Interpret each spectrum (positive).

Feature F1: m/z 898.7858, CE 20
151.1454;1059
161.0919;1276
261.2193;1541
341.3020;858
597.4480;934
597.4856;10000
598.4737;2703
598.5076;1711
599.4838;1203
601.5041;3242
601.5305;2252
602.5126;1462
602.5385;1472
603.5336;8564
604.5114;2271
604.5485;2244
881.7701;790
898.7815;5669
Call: Ion formula C57H104NO6+; adduct and structure open. Likely class: Glycerolipids. Confidence 0.96. tR 8.4 min.
Fragment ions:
898.7815: C57H104NO6+ (precursor)
604.5485: C35H74NO6+
603.5336: C39H71O4+
602.5385: C35H72NO6+
602.5126: C38H68NO4+
601.5041: C38H67NO4+•
598.5076: C35H68NO6+
597.4856: C39H65O4+

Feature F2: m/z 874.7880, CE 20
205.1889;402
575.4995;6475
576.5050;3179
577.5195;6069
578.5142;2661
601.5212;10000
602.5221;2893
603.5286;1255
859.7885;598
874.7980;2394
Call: Ion formula C55H104NO6+; adduct and structure open. Likely class: Glycerolipids. Confidence 1.00. tR 8.5 min.
Fragment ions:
601.5212: C39H69O4+
578.5142: C36H68NO4+
577.5195: C37H69O4+
575.4995: C37H67O4+

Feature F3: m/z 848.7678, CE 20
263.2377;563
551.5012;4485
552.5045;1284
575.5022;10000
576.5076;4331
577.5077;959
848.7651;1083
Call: triacylglycerol; TG 50:2; C53H98O6; [M+NH4]+. Sum composition; the individual chains are not resolved. tR 8.5 min.
Fragment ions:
848.7651: C53H102NO6+ (precursor)
575.5022: C37H67O4+
551.5012: C35H67O4+
263.2377: C18H31O+

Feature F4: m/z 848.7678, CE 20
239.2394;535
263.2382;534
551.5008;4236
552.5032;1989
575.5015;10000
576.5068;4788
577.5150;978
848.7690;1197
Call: [M+NH4]+ of TG 50:2, C53H98O6 (rule-based lipid annotation). tR 8.5 min.
Fragment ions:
848.7690: C53H102NO6+ (precursor)
577.5150: C37H69O4+
575.5015: C37H67O4+
551.5008: C35H67O4+
263.2382: C18H31O+

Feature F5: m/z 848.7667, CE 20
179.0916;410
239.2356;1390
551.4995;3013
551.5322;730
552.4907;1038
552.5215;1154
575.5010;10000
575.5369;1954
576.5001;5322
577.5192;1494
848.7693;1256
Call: Ion formula C53H102NO6+; adduct and structure open. Confidence 0.99. tR 8.6 min.
Fragment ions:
848.7693: C53H102NO6+ (precursor)
577.5192: C37H69O4+
576.5001: C36H66NO4+
575.5369: C38H71O3+
575.5010: C37H67O4+
551.4995: C35H67O4+
239.2356: C16H31O+
179.0916: C7H15O5+

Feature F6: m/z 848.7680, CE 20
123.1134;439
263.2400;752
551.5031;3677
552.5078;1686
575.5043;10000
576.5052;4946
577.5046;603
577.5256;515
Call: Level 3: TG 50:2 | C53H98O6 | [M+NH4]+. tR 8.5 min.
Fragment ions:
575.5043: C37H67O4+
551.5031: C35H67O4+

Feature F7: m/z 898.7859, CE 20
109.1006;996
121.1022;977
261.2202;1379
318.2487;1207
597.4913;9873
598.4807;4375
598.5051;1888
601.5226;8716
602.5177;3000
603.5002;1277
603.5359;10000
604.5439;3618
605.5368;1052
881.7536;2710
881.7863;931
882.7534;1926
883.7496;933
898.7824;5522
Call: Ion formula C57H104NO6+; adduct and structure open. Confidence 0.99. tR 8.4 min.
Fragment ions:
898.7824: C57H104NO6+ (precursor)
882.7534: C56H100NO6+
881.7536: C57H101O6+
605.5368: C38H71NO4+•
604.5439: C39H72O4+•
603.5359: C39H71O4+
603.5002: C38H67O5+
602.5177: C38H68NO4+
601.5226: C39H69O4+
598.5051: C35H68NO6+
598.4807: C38H64NO4+
597.4913: C39H65O4+
261.2202: C18H29O+
109.1006: C8H13+

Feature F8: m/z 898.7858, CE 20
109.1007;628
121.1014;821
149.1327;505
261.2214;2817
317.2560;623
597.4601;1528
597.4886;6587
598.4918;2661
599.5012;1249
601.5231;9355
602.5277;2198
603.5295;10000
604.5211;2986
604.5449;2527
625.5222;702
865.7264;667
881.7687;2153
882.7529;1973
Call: Level 3: TG 54:5 | C57H100O6 | [M+NH4]+. tR 8.3 min.
Fragment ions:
882.7529: C56H100NO6+
625.5222: C41H69O4+
604.5449: C39H72O4+•
601.5231: C39H69O4+
599.5012: C39H67O4+
597.4886: C39H65O4+
261.2214: C18H29O+
149.1327: C11H17+
109.1007: C8H13+

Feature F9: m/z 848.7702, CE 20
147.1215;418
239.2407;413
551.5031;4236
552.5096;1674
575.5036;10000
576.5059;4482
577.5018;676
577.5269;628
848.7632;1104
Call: Level 3: TG 50:2 | C53H98O6 | [M+NH4]+. tR 8.5 min.
Fragment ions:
848.7632: C53H102NO6+ (precursor)
575.5036: C37H67O4+
551.5031: C35H67O4+

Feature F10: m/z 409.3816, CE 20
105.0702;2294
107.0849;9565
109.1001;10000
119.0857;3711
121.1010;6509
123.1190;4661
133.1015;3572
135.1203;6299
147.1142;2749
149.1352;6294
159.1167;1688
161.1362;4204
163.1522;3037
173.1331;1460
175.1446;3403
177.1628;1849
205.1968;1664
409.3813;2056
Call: Ion formula C30H49+; adduct and structure open. Confidence 0.97. tR 8.6 min.
Fragment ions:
409.3813: C30H49+ (precursor)
177.1628: C13H21+
173.1331: C13H17+
159.1167: C12H15+
133.1015: C10H13+
119.0857: C9H11+
109.1001: C8H13+
107.0849: C8H11+
105.0702: C8H9+

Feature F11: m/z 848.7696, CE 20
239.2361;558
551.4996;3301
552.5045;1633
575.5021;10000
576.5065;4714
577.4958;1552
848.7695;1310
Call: Level 3: TG 50:2 | C53H98O6 | [M+NH4]+. tR 8.5 min.
Fragment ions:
848.7695: C53H102NO6+ (precursor)
575.5021: C37H67O4+
551.4996: C35H67O4+
239.2361: C16H31O+

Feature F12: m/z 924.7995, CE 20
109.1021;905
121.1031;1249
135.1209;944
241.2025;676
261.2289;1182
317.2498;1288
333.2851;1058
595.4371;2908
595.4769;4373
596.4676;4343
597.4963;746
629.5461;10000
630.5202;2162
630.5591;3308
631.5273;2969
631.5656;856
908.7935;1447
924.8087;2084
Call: Ion formula C59H106NO6+; adduct and structure open. Likely class: Glycerolipids. Confidence 0.97. tR 8.5 min.
Fragment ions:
924.8087: C59H106NO6+ (precursor)
631.5656: C41H75O4+
631.5273: C40H71O5+
630.5591: C41H74O4+•
630.5202: C40H70O5+•
629.5461: C41H73O4+
596.4676: C38H62NO4+
595.4769: C35H65NO6+•
317.2498: C21H33O2+
109.1021: C8H13+

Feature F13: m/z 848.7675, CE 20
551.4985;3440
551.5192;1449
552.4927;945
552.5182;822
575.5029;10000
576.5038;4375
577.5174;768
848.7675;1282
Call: Level 3: TG 50:2 | C53H98O6 | [M+NH4]+. tR 8.5 min.
Fragment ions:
848.7675: C53H102NO6+ (precursor)
577.5174: C37H69O4+
575.5029: C37H67O4+

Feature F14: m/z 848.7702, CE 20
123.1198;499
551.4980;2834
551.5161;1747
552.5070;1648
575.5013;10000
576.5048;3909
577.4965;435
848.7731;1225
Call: Lipid: TG 50:2 (C53H98O6, [M+NH4]+). Only the total of carbons and double bonds is known. tR 8.5 min.
Fragment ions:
848.7731: C53H102NO6+ (precursor)
575.5013: C37H67O4+

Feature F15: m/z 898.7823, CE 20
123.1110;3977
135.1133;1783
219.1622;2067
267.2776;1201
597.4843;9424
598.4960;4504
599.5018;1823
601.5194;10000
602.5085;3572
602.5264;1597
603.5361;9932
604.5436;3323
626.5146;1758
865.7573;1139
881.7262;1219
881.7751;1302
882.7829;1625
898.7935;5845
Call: Ion formula C57H104NO6+; adduct and structure open. Likely class: Glycerolipids. Confidence 0.94. tR 8.3 min.
Fragment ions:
898.7935: C57H104NO6+ (precursor)
865.7573: C56H99NO5+•
626.5146: C40H68NO4+
604.5436: C39H72O4+•
603.5361: C39H71O4+
602.5264: C39H70O4+•
601.5194: C39H69O4+
598.4960: C39H66O4+•
597.4843: C39H65O4+
219.1622: C14H21NO+•

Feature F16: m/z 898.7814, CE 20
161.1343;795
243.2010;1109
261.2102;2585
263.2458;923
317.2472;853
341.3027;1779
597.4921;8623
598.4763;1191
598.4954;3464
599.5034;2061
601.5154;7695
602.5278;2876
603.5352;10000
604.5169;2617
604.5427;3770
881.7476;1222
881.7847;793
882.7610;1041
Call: Ion formula C57H104NO6+; adduct and structure open. Likely class: Glycerolipids. Confidence 0.99. tR 8.3 min.
Fragment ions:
882.7610: C56H100NO6+
604.5427: C39H72O4+•
603.5352: C39H71O4+
602.5278: C39H70O4+•
601.5154: C39H69O4+
599.5034: C39H67O4+
597.4921: C39H65O4+
341.3027: C21H41O3+
317.2472: C21H33O2+
261.2102: C17H27NO+•

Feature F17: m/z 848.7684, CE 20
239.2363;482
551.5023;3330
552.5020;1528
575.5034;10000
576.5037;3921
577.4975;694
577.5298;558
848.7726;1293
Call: [M+NH4]+ of TG 50:2, C53H98O6 (rule-based lipid annotation). tR 8.5 min.
Fragment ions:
848.7726: C53H102NO6+ (precursor)
575.5034: C37H67O4+
552.5020: C34H66NO4+
551.5023: C35H67O4+
239.2363: C16H31O+

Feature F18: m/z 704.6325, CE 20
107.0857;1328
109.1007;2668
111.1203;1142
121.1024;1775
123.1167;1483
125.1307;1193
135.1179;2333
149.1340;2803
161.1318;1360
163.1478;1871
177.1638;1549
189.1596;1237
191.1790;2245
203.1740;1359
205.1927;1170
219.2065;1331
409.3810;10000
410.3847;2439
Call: Ion C48H82NO2+, likely [M+NH4]+ of C48H78O2; structure open. Confidence 0.92. tR 8.6 min.
Fragment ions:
409.3810: C30H49+
191.1790: C14H23+
177.1638: C13H21+
163.1478: C12H19+
161.1318: C12H17+
135.1179: C10H15+
123.1167: C9H15+
109.1007: C8H13+
107.0857: C8H11+
Possible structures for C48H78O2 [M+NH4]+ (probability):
CCC=CCC=CCC=CCCCCCCCC(=O)OC1CCC23CC24CCC2(C)C(C(C)CCC=C(C)C)CCC2(C)C4CCC3C1(C)C (0.14)
C=C(C)C1CCC2(C)CCC3(C)C(CCC4C5(C)CCC(OC(=O)CCCCCCCC=CCC=CCC=CCC)C(C)(C)C5CCC43C)C12 (0.11)
CCC=CCC=CCC=CCCCCCCCC(=O)OC1CCC2(C)C3=C(CCC2C1(C)C)C1(C)CCC(C(C)CCC=C(C)C)C1(C)CC3 (0.04)
CCC=CCC=CCC=CCCCCCCCC(=O)OC1CCC2(C)C(CCC3(C)C2CC=C2C4C(C)C(C)CCC4(C)CCC23C)C1(C)C (0.04)
something else (0.67)

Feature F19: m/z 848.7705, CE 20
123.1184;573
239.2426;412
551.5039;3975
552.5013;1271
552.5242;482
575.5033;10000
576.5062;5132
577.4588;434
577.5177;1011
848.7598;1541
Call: [M+NH4]+ of TG 50:2, C53H98O6 (rule-based lipid annotation). Only the total of carbons and double bonds is known. tR 8.4 min.
Fragment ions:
577.5177: C37H69O4+
575.5033: C37H67O4+
552.5013: C34H66NO4+
551.5039: C35H67O4+

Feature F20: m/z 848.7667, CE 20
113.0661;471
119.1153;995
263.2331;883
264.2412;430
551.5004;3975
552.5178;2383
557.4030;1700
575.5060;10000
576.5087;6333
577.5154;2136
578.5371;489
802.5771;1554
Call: triacylglycerol; TG 50:2; C53H98O6; [M+NH4]+. tR 8.6 min.
Fragment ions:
577.5154: C37H69O4+
576.5087: C37H68O4+•
575.5060: C37H67O4+
551.5004: C35H67O4+

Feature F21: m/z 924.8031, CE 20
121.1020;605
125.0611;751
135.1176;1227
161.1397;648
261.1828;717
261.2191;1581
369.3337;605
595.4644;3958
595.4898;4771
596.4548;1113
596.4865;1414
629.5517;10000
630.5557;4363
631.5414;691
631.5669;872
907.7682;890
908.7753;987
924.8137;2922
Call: Ion C59H106NO6+, likely [M+NH4]+ of C59H102O6; structure open. Likely class: Glycerolipids. Confidence 0.95. tR 8.5 min.
Fragment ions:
908.7753: C58H102NO6+
631.5669: C41H75O4+
629.5517: C41H73O4+
596.4865: C35H66NO6+
595.4898: C36H67O6+
369.3337: C23H45O3+
135.1176: C10H15+

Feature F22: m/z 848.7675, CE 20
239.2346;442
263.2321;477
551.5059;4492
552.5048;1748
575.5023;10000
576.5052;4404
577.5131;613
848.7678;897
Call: Lipid: TG 50:2 (C53H98O6, [M+NH4]+). tR 8.5 min.
Fragment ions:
848.7678: C53H102NO6+ (precursor)
575.5023: C37H67O4+
551.5059: C35H67O4+

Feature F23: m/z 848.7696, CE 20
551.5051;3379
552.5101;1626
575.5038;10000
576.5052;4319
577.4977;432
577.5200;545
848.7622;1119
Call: triacylglycerol; TG 50:2; C53H98O6; [M+NH4]+. tR 8.5 min.
Fragment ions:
848.7622: C53H102NO6+ (precursor)
577.5200: C37H69O4+
575.5038: C37H67O4+
551.5051: C35H67O4+

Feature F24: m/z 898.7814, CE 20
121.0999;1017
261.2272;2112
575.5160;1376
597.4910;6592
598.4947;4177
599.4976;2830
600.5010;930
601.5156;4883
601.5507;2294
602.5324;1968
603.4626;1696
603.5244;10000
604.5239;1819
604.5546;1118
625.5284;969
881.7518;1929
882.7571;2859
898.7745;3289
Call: Ion formula C57H104NO6+; adduct and structure open. Likely class: Glycerolipids. Confidence 0.95. tR 8.3 min.
Fragment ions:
882.7571: C56H100NO6+
604.5546: C35H74NO6+
603.5244: C38H69NO4+•
603.4626: C37H63O6+
602.5324: C35H72NO6+
601.5156: C39H69O4+
598.4947: C39H66O4+•
597.4910: C39H65O4+

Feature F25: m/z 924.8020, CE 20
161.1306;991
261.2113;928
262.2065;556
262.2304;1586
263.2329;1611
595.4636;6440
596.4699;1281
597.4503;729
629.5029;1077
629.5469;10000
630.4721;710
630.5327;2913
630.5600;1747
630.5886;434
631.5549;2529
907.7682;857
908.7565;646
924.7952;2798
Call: Ion formula C59H106NO6+; adduct and structure open. Likely class: Glycerolipids. Confidence 0.95. tR 8.5 min.
Fragment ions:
924.7952: C59H106NO6+ (precursor)
631.5549: C40H73NO4+•
630.5600: C41H74O4+•
630.4721: C38H64NO6+
629.5469: C41H73O4+
629.5029: C39H67NO5+•
597.4503: C38H61O5+
595.4636: C38H61NO4+•
262.2304: C18H30O+•

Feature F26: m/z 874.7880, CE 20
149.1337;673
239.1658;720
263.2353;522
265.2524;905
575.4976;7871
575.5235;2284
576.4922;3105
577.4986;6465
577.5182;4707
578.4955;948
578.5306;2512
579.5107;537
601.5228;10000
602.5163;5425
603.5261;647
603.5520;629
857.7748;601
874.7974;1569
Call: Ion formula C55H104NO6+; adduct and structure open. Likely class: Glycerolipids. Confidence 0.92. tR 8.5 min.
Fragment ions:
603.5520: C36H75O6+
602.5163: C38H68NO4+
601.5228: C39H69O4+
577.5182: C37H69O4+
575.5235: C34H71O6+
265.2524: C18H33O+
263.2353: C18H31O+
239.1658: C14H23O3+

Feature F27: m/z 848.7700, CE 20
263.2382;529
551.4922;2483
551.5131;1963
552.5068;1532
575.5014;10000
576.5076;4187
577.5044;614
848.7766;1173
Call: Ion formula C53H102NO6+; adduct and structure open. Likely class: Glycerolipids. Confidence 0.99. tR 8.5 min.
Fragment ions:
848.7766: C53H102NO6+ (precursor)
575.5014: C37H67O4+
263.2382: C18H31O+

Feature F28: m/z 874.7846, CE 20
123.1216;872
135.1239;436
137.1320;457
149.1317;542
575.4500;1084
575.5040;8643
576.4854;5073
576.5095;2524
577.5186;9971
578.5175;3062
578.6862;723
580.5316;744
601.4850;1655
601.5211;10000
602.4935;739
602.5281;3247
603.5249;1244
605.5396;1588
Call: Ion formula C55H104NO6+; adduct and structure open. Likely class: Glycerolipids. Confidence 1.00. tR 8.6 min.
Fragment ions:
605.5396: C38H71NO4+•
603.5249: C38H69NO4+•
602.5281: C39H70O4+•
601.5211: C39H69O4+
580.5316: C36H70NO4+
578.5175: C36H68NO4+
577.5186: C37H69O4+
575.5040: C37H67O4+
149.1317: C11H17+
137.1320: C10H17+

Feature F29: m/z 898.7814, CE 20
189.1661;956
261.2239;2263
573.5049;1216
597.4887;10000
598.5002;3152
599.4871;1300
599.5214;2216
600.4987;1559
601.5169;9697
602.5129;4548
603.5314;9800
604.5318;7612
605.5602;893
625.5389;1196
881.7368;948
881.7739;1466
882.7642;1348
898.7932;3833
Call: Ion formula C57H104NO6+; adduct and structure open. Likely class: Glycerolipids. Confidence 0.99. tR 8.3 min.
Fragment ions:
898.7932: C57H104NO6+ (precursor)
882.7642: C57H102O6+•
625.5389: C38H73O6+
604.5318: C38H70NO4+
603.5314: C39H71O4+
602.5129: C38H68NO4+
601.5169: C39H69O4+
600.4987: C38H66NO4+
599.5214: C36H71O6+
599.4871: C38H65NO4+•
598.5002: C35H68NO6+
597.4887: C39H65O4+
573.5049: C34H69O6+

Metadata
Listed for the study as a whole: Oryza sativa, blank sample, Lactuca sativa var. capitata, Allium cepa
Mass spectrometer: Waters Xevo G2 Q-Tof
This injection: organism: Musa x paradisiaca; tissue: pericarp
Project: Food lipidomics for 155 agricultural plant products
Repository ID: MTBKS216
